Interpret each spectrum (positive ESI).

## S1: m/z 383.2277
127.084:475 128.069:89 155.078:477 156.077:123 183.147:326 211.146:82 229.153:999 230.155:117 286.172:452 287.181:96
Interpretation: Ion C18H31N4O5+, likely [M+H]+ of C18H30N4O5; structure open. Likely class: Polypeptides. (p = 0.94). RT 2.4 min.
Peak assignments: m/z 229.153 C11H21N2O3+ (loss of C7H10N2O2) | m/z 211.146 C16H19+ (loss of C2H12N4O5) | m/z 183.147 C10H19N2O+ | m/z 156.077 C6H10N3O2+
Structure candidates for C18H30N4O5 [M+H]+, most likely first: 0.09 CCC(C)C(NC(=O)C1CCCN1C(=O)CNC(=O)C1CCCN1)C(=O)O (in silico) | 0.05 CC(C)CC(NC(=O)C1CCCN1C(=O)CNC(=O)C1CCCN1)C(=O)O (in silico) | 0.86 none of these

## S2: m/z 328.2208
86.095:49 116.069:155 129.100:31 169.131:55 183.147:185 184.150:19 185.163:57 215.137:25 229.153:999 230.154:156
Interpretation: Ion C16H30N3O4+, likely [M+H]+ of C16H29N3O4; structure open. Likely class: Carboxylic acids and derivatives. (p = 0.97). RT 2.6 min.
Peak assignments: m/z 229.153 C11H21N2O3+ (loss of C5H9NO) | m/z 185.163 C10H21N2O+ (loss of C6H9NO3) | m/z 183.147 C10H19N2O+ (loss of C6H11NO3) | m/z 116.069 C5H10NO2+ | m/z 86.095 C5H12N+
Structure candidates for C16H29N3O4 [M+H]+, most likely first: 0.50 Diprotin B, CC(C)CC(NC(=O)C1CCCN1C(=O)C(N)C(C)C)C(=O)O | 0.31 CCC(C)C(NC(=O)C1CCCN1C(=O)C(N)C(C)C)C(=O)O | 0.19 none of these

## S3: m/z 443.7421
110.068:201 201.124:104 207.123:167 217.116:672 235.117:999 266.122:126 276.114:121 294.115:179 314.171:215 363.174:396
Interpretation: Unassigned. RT 2.7 min.

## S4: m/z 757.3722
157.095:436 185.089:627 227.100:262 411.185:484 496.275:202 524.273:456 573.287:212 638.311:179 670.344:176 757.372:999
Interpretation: Ion C32H53N8O13+, likely [M+H]+ of C32H52N8O13; structure open. Likely class: Polypeptides. (p = 0.96). RT 2.9 min.
Peak assignments: m/z 757.372 C32H53N8O13+ (precursor) | m/z 638.311 C28H44N7O10+ (loss of C4H9NO3)

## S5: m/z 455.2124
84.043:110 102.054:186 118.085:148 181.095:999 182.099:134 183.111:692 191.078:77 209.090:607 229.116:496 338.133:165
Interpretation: Ion formula C20H31N4O8+; adduct and structure open. (p = 0.93). RT 3.0 min.
Peak assignments: m/z 338.133 C15H20N3O6+ (loss of C5H11NO2) | m/z 229.116 C10H17N2O4+ | m/z 209.090 C10H13N2O3+ | m/z 191.078 C5H11N4O4+ | m/z 183.111 C9H15N2O2+ | m/z 181.095 C9H13N2O2+ | m/z 118.085 C5H12NO2+ | m/z 102.054 C4H8NO2+ | m/z 84.043 C4H6NO+

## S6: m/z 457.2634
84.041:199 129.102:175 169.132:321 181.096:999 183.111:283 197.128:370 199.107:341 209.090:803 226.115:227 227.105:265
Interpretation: Ion C21H37N4O7+, likely [M+H]+ of C21H36N4O7; structure open. Likely class: Polypeptides. (p = 0.94). RT 3.2 min.
Peak assignments: m/z 227.105 C15H15O2+ | m/z 209.090 C10H13N2O3+ | m/z 199.107 C9H15N2O3+ | m/z 197.128 C10H17N2O2+ | m/z 183.111 C9H15N2O2+ | m/z 181.096 C9H13N2O2+ | m/z 169.132 C9H17N2O+ | m/z 129.102 C6H13N2O+
Structure candidates for C21H36N4O7 [M+H]+, most likely first: 0.07 CC(C)CC(NC(=O)C(NC(=O)C1CCCN1C(=O)C(N)CCC(=O)O)C(C)C)C(=O)O (in silico) | 0.04 CCC(C)C(NC(=O)C(NC(=O)C1CCCN1C(=O)C(N)CCC(=O)O)C(C)C)C(=O)O (in silico) | 0.89 none of these

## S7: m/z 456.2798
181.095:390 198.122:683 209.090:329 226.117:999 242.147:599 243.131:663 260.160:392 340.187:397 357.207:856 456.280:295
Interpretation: Ion C21H38N5O6+, likely [M+H]+ of C21H37N5O6; structure open. (p = 0.95). RT 3.3 min.
Peak assignments: m/z 456.280 C21H38N5O6+ (precursor) | m/z 260.160 C11H22N3O4+ (loss of C10H16N2O2) | m/z 226.117 C10H16N3O3+ | m/z 209.090 C10H13N2O3+ | m/z 198.122 C9H16N3O2+
Structure candidates for C21H37N5O6 [M+H]+, most likely first: 0.15 CC(C)CC(NC(=O)C(CCC(N)=O)NC(=O)C1CCCN1C(=O)C(N)C(C)C)C(=O)O (in silico) | 0.05 CCC(C)C(NC(=O)C(CCC(N)=O)NC(=O)C1CCCN1C(=O)C(N)C(C)C)C(=O)O (in silico) | 0.80 none of these

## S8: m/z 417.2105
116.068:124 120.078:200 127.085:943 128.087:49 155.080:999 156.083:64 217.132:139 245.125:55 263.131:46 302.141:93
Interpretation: Ion C21H29N4O5+, likely [M+H]+ of C21H28N4O5; structure open. Likely class: Polypeptides. (p = 0.93). RT 3.4 min.
Peak assignments: m/z 217.132 C13H17N2O+ | m/z 155.080 C7H11N2O2+ | m/z 127.085 C6H11N2O+
Structure candidates for C21H28N4O5 [M+H]+, most likely first: 0.21 NCC(=O)N1CCCC1C(=O)NC(Cc1ccccc1)C(=O)N1CCCC1C(=O)O (in silico) | 0.79 none of these

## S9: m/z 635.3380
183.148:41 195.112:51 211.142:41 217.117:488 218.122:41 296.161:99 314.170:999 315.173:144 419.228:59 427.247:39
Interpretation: Ion C30H47N6O9+, likely [M+H]+ of C30H46N6O9; structure open. Likely class: Polypeptides. (p = 0.92). RT 3.5 min.
Peak assignments: m/z 314.170 C14H24N3O5+ | m/z 195.112 C10H15N2O2+ | m/z 183.148 C10H19N2O+
Structure candidates for C30H46N6O9 [M+H]+, most likely first: 0.13 CC(C)CC(NC(=O)C1CCCN1C(=O)C1CCC(=O)N1)C(=O)N1CCCC1C(=O)N1CCCC1C(=O)NC(C(=O)O)C(C)O (in silico) | 0.03 CCC(C)C(NC(=O)C1CCCN1C(=O)C1CCC(=O)N1)C(=O)N1CCCC1C(=O)N1CCCC1C(=O)NC(C(=O)O)C(C)O (in silico) | 0.84 none of these

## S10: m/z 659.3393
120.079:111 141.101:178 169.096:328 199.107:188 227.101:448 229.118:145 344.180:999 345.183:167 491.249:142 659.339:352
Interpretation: Ion C32H47N6O9+, likely [M+H]+ of C32H46N6O9; structure open. Likely class: Carboxylic acids and derivatives. (p = 0.99). RT 4.1 min.
Peak assignments: m/z 659.339 C32H47N6O9+ (precursor) | m/z 344.180 C15H26N3O6+ | m/z 199.107 C9H15N2O3+ | m/z 169.096 C8H13N2O2+ | m/z 141.101 C7H13N2O+ | m/z 120.079 C8H10N+
Structure candidates for C32H46N6O9 [M+H]+, most likely first: 0.22 CC(N)C(=O)N1CCCC1C(=O)NC(Cc1ccccc1)C(=O)N1CCCC1C(=O)NC(CCC(=O)O)C(=O)NC(C(=O)O)C(C)C (in silico) | 0.78 none of these

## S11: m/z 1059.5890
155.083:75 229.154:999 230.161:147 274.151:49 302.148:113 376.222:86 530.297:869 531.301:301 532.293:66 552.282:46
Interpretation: Ion formula C54H79N10O12+; adduct and structure open. Likely class: Polypeptides. (p = 0.98). RT 4.4 min.
Peak assignments: m/z 230.161 C9H20N5O2+ | m/z 229.154 C11H21N2O3+

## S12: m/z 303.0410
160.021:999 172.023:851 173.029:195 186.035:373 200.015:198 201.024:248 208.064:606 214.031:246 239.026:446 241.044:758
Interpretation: Ion C14H11N2O4S+, likely [M+H]+ of C14H10N2O4S; structure open. (p = 0.93). RT 4.5 min.
Peak assignments: m/z 241.044 C13H9N2OS+ (loss of CH2O3) | m/z 239.026 C13H7N2OS+ (loss of CH2O2 + H2O) | m/z 214.031 C12H8NOS+ (loss of C2H3NO3) | m/z 200.015 C11H6NOS+ (loss of C3H5NO3) | m/z 186.035 C11H8NS+ (loss of C3H3NO4) | m/z 160.021 C9H6NS+ (loss of C5H5NO4)

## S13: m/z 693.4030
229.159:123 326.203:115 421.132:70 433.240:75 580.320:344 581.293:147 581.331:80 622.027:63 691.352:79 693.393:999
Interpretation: No annotation. RT 4.9 min.

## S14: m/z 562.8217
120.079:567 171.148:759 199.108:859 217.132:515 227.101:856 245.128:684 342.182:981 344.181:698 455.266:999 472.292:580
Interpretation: No annotation. RT 5.0 min.

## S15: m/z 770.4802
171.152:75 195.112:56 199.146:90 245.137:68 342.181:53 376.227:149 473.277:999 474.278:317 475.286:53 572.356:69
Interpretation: Ion C40H64N7O8+, likely [M+H]+ of C40H63N7O8; structure open. Likely class: Polypeptides. (p = 0.94). RT 5.2 min.
Peak assignments: m/z 199.146 C15H19+ | m/z 195.112 C10H15N2O2+
Structure candidates for C40H63N7O8 [M+H]+, most likely first: 0.15 CC(C)CC(NC(=O)C(Cc1ccccc1)NC(=O)C1CCCN1C(=O)C1CCCN1C(=O)C(NC(=O)C(NC(=O)C(N)C(C)C)C(C)C)C(C)C)C(=O)O (in silico) | 0.85 none of these

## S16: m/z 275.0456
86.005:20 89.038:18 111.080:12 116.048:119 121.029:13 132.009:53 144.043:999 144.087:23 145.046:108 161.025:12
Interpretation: Ion C13H11N2O3S+, likely [M+H]+ of C13H10N2O3S; structure open. (p = 0.97). RT 5.3 min.
Peak assignments: m/z 144.043 C9H6NO+ (loss of C4H5NO2S) | m/z 116.048 C8H6N+ (loss of C5H5NO3S)
Structure candidates for C13H10N2O3S [M+H]+, most likely first: 0.49 Indolokine A4, O=C(C1=NC(C(=O)O)CS1)c1c[nH]c2ccccc12 | 0.51 none of these

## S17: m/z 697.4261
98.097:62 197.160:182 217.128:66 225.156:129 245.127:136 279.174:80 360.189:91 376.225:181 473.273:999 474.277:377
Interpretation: Ion C37H57N6O7+, likely [M+H]+ of C37H56N6O7; structure open. Likely class: Polypeptides. (p = 0.94). RT 5.9 min.
Peak assignments: m/z 376.225 C25H30NO2+ | m/z 360.189 C19H26N3O4+ | m/z 245.127 C14H17N2O2+ | m/z 225.156 C7H21N4O4+ | m/z 217.128 C8H17N4O3+ | m/z 98.097 C6H12N+

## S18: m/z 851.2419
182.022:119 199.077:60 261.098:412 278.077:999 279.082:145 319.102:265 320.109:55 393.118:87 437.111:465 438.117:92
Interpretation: Ion formula C42H44N4NaO10S2+; adduct and structure open. Likely class: Carboxylic acids and derivatives. (p = 1.00). RT 6.1 min.
Structure candidates for C21H22N2O5S [2M+Na]+, most likely first: 0.30 nafcillin, CCOc1ccc2ccccc2c1C(O)=NC1C(=O)N2C1SC(C)(C)C2C(=O)O | 0.23 CCOc1ccc2ccccc2c1NC(=O)C1C(=O)N2C1SC(C)(C)C2C(=O)O | 0.47 none of these

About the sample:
Organism or sample type: Staphylococcus aureus
MS platform: impact
Run details: strain: D592; time: 5.25 h; medium: RPMI + 10% LB; method: positive polarity, MS2
Title: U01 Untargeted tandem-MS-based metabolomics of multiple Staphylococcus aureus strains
